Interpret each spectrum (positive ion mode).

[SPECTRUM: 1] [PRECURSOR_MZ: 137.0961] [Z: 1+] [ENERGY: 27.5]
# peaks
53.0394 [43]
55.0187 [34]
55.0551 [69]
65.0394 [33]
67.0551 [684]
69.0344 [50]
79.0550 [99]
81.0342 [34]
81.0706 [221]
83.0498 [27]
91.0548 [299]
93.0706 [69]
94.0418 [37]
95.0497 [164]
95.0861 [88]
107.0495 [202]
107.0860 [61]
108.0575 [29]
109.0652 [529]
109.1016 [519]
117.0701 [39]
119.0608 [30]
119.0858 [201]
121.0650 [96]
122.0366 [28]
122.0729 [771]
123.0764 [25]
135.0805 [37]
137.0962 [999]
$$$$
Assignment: C9H13O+; most likely C9H12O as [M+H]+. No structure assigned. Confidence 0.94.
Possible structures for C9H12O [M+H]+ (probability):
Mesitol, Cc1cc(C)c(O)c(C)c1 (0.40)
2,4,4-trimethylcyclohexa-2,5-dien-1-one, CC1=CC(C)(C)C=CC1=O (0.20)
2,3,6-Trimethylphenol, Cc1ccc(C)c(O)c1C (0.06)
3,4,5-trimethylphenol, Cc1cc(O)cc(C)c1C (0.05)
2,3,5-trimethylphenol, Cc1cc(C)c(C)c(O)c1 (0.04)
something else (0.25)
Peaks:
m/z 137.0962 precursor
m/z 122.0729 C8H10O+•
m/z 121.0650 C8H9O+ (loss of CH4)
m/z 119.0858 C9H11+ (loss of H2O)
m/z 109.1016 C8H13+ (loss of CO)
m/z 109.0652 C7H9O+ (loss of C2H4)
m/z 107.0860 C8H11+ (loss of CH2O)
m/z 107.0495 C7H7O+ (loss of C2H6)
m/z 95.0861 C7H11+ (loss of C2H2O)
m/z 95.0497 C6H7O+ (loss of C3H6)
m/z 93.0706 C7H9+ (loss of C2H4O)
m/z 91.0548 C7H7+ (loss of C2H6O)
m/z 81.0706 C6H9+ (loss of C3H4O)
m/z 81.0342 C5H5O+ (loss of C4H8)
m/z 79.0550 C6H7+ (loss of C3H6O)
m/z 69.0344 C4H5O+ (loss of C5H8)
m/z 67.0551 C5H7+ (loss of C4H6O)
m/z 65.0394 C5H5+ (loss of C4H8O)
m/z 55.0551 C4H7+ (loss of C5H6O)
m/z 55.0187 C3H3O+ (loss of C6H10)
m/z 53.0394 C4H5+ (loss of C5H8O)

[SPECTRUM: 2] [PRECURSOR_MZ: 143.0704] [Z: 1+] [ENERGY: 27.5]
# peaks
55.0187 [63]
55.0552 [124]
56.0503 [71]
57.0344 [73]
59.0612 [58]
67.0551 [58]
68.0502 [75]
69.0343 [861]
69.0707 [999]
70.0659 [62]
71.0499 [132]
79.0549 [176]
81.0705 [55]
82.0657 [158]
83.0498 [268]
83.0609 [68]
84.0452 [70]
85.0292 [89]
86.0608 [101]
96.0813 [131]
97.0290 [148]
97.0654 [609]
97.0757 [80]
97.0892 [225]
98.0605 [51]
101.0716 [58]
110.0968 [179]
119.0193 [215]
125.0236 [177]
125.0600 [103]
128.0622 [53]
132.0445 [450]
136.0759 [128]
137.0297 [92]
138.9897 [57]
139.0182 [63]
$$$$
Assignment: Ion formula C7H11O3+; adduct and structure open. Confidence 1.00.
Peaks:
m/z 125.0600 C7H9O2+ (loss of H2O)
m/z 97.0654 C6H9O+ (loss of CH2O2)
m/z 97.0290 C5H5O2+ (loss of C2H6O)
m/z 85.0292 C4H5O2+ (loss of C3H6O)
m/z 83.0498 C5H7O+ (loss of C2H4O2)
m/z 81.0705 C6H9+ (loss of CH2O3)
m/z 79.0549 C6H7+ (loss of CH2O2 + H2O)
m/z 71.0499 C4H7O+ (loss of C3H4O2)
m/z 69.0707 C5H9+ (loss of C2H2O3)
m/z 69.0343 C4H5O+ (loss of C3H6O2)
m/z 67.0551 C5H7+ (loss of C2H4O3)
m/z 57.0344 C3H5O+ (loss of C4H6O2)
m/z 55.0552 C4H7+ (loss of C3H4O3)
m/z 55.0187 C3H3O+ (loss of C4H8O2)

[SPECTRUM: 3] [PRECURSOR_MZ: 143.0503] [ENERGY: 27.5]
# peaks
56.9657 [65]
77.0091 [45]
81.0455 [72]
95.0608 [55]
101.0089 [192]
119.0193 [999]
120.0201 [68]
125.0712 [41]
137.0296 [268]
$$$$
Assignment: No confident match or formula.

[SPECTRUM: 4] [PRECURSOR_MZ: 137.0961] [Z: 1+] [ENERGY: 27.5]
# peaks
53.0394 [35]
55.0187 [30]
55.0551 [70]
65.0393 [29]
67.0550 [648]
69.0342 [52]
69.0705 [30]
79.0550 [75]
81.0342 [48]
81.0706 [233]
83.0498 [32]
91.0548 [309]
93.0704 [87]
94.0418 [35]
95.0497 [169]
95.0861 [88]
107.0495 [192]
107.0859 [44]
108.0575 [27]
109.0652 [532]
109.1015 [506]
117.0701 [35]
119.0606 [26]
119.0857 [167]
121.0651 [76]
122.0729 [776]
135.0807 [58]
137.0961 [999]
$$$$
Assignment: C9H13O+; most likely C9H12O as [M+H]+. No structure assigned. Confidence 0.95.
Possible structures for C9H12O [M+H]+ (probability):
Mesitol, Cc1cc(C)c(O)c(C)c1 (0.40)
2,4,4-trimethylcyclohexa-2,5-dien-1-one, CC1=CC(C)(C)C=CC1=O (0.20)
2,3,6-Trimethylphenol, Cc1ccc(C)c(O)c1C (0.06)
3,4,5-trimethylphenol, Cc1cc(O)cc(C)c1C (0.05)
2,3,5-trimethylphenol, Cc1cc(C)c(C)c(O)c1 (0.04)
something else (0.25)
Peaks:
m/z 137.0961 precursor
m/z 122.0729 C8H10O+•
m/z 121.0651 C8H9O+ (loss of CH4)
m/z 119.0857 C9H11+ (loss of H2O)
m/z 109.1015 C8H13+ (loss of CO)
m/z 109.0652 C7H9O+ (loss of C2H4)
m/z 107.0859 C8H11+ (loss of CH2O)
m/z 107.0495 C7H7O+ (loss of C2H6)
m/z 95.0861 C7H11+ (loss of C2H2O)
m/z 95.0497 C6H7O+ (loss of C3H6)
m/z 93.0704 C7H9+ (loss of C2H4O)
m/z 91.0548 C7H7+ (loss of C2H6O)
m/z 83.0498 C5H7O+ (loss of C4H6)
m/z 81.0706 C6H9+ (loss of C3H4O)
m/z 81.0342 C5H5O+ (loss of C4H8)
m/z 79.0550 C6H7+ (loss of C3H6O)
m/z 69.0342 C4H5O+ (loss of C5H8)
m/z 67.0550 C5H7+ (loss of C4H6O)
m/z 55.0551 C4H7+ (loss of C5H6O)
m/z 53.0394 C4H5+ (loss of C5H8O)

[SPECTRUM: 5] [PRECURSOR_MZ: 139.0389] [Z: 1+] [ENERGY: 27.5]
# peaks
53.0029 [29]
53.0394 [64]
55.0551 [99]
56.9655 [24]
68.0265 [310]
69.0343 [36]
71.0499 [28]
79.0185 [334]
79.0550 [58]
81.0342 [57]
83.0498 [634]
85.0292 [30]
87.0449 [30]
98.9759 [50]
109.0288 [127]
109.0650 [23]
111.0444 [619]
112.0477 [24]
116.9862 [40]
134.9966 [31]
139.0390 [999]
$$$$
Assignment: Ion formula C7H7O3+; adduct and structure open. Confidence 1.00.
Peaks:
m/z 139.0390 precursor
m/z 111.0444 C6H7O2+ (loss of CO)
m/z 109.0288 C6H5O2+ (loss of CH2O)
m/z 85.0292 C4H5O2+ (loss of C3H2O)
m/z 83.0498 C5H7O+ (loss of C2O2)
m/z 81.0342 C5H5O+ (loss of C2H2O2)
m/z 79.0185 C5H3O+ (loss of C2H4O2)
m/z 69.0343 C4H5O+ (loss of C3H2O2)
m/z 55.0551 C4H7+ (loss of C3O3)
m/z 53.0394 C4H5+ (loss of C3H2O3)
m/z 53.0029 C3HO+ (loss of C4H6O2)

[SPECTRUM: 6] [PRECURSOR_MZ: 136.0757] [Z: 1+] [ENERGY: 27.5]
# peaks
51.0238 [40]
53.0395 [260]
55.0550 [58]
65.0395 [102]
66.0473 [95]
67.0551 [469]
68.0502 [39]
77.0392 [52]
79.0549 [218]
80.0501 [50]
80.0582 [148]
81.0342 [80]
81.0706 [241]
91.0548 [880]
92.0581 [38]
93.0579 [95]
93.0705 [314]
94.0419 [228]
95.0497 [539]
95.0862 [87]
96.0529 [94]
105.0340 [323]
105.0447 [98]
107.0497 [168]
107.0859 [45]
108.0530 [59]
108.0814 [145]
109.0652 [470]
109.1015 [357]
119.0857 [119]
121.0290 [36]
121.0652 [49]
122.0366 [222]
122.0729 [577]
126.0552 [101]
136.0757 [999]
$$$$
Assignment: Ion formula C8H10NO+; adduct and structure open. Confidence 1.00.
Peaks:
m/z 136.0757 precursor
m/z 109.0652 C7H9O+ (loss of HCN)
m/z 108.0814 C7H10N+ (loss of CO)
m/z 107.0497 C7H7O+ (loss of CH3N)
m/z 105.0340 C7H5O+ (loss of CH5N)
m/z 95.0497 C6H7O+ (loss of C2H3N)
m/z 94.0419 C6H6O+•
m/z 93.0705 C7H9+ (loss of HNCO)
m/z 91.0548 C7H7+ (loss of CH3NO)
m/z 81.0706 C6H9+ (loss of C2HNO)
m/z 81.0342 C5H5O+ (loss of C3H5N)
m/z 80.0501 C5H6N+ (loss of C3H4O)
m/z 79.0549 C6H7+ (loss of C2H3NO)
m/z 77.0392 C6H5+ (loss of C2H5NO)
m/z 68.0502 C4H6N+ (loss of C4H4O)
m/z 67.0551 C5H7+ (loss of C3H3NO)
m/z 65.0395 C5H5+ (loss of C3H5NO)
m/z 55.0550 C4H7+ (loss of C4H3NO)
m/z 53.0395 C4H5+ (loss of C4H5NO)
m/z 51.0238 C4H3+ (loss of C4H7NO)

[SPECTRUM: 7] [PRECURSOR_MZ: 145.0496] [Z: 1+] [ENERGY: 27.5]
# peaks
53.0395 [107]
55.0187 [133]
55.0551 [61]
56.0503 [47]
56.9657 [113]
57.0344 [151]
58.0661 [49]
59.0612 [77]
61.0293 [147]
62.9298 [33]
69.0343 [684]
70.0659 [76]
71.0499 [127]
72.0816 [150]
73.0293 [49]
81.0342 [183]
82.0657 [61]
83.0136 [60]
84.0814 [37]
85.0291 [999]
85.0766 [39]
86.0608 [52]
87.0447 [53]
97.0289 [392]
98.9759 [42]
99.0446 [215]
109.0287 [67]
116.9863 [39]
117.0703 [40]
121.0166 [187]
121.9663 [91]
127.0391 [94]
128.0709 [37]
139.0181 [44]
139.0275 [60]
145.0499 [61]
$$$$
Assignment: Ion formula C6H9O4+; adduct and structure open. Confidence 1.00.
Peaks:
m/z 145.0499 precursor
m/z 127.0391 C6H7O3+ (loss of H2O)
m/z 109.0287 C6H5O2+ (loss of 2 H2O)
m/z 99.0446 C5H7O2+ (loss of CH2O2)
m/z 97.0289 C5H5O2+ (loss of CH4O2)
m/z 87.0447 C4H7O2+ (loss of C2H2O2)
m/z 85.0291 C4H5O2+ (loss of C2H4O2)
m/z 83.0136 C4H3O2+ (loss of C2H6O2)
m/z 81.0342 C5H5O+ (loss of CH2O2 + H2O)
m/z 73.0293 C3H5O2+ (loss of C3H4O2)
m/z 71.0499 C4H7O+ (loss of C2H2O3)
m/z 69.0343 C4H5O+ (loss of C2H4O3)
m/z 61.0293 C2H5O2+ (loss of C4H4O2)
m/z 57.0344 C3H5O+ (loss of C3H4O3)
m/z 55.0551 C4H7+ (loss of C2H2O4)
m/z 55.0187 C3H3O+ (loss of C3H6O3)
m/z 53.0395 C4H5+ (loss of C2H4O4)

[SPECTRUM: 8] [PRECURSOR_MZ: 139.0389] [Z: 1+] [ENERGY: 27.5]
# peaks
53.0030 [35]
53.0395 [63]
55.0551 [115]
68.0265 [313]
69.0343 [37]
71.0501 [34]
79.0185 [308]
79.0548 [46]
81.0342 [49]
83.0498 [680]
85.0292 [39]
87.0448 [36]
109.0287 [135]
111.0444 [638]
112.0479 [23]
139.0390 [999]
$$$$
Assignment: Ion formula C7H7O3+; adduct and structure open. Confidence 1.00.
Peaks:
m/z 139.0390 precursor
m/z 111.0444 C6H7O2+ (loss of CO)
m/z 109.0287 C6H5O2+ (loss of CH2O)
m/z 85.0292 C4H5O2+ (loss of C3H2O)
m/z 83.0498 C5H7O+ (loss of C2O2)
m/z 81.0342 C5H5O+ (loss of C2H2O2)
m/z 79.0185 C5H3O+ (loss of C2H4O2)
m/z 69.0343 C4H5O+ (loss of C3H2O2)
m/z 55.0551 C4H7+ (loss of C3O3)
m/z 53.0395 C4H5+ (loss of C3H2O3)
m/z 53.0030 C3HO+ (loss of C4H6O2)

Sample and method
Species named by the depositors: Hydrangea macrophylla
Instrument: Q Exactive
Dataset: Reference metabolome of Hydrangea macrophylla, several tissues, redundant spectra removed
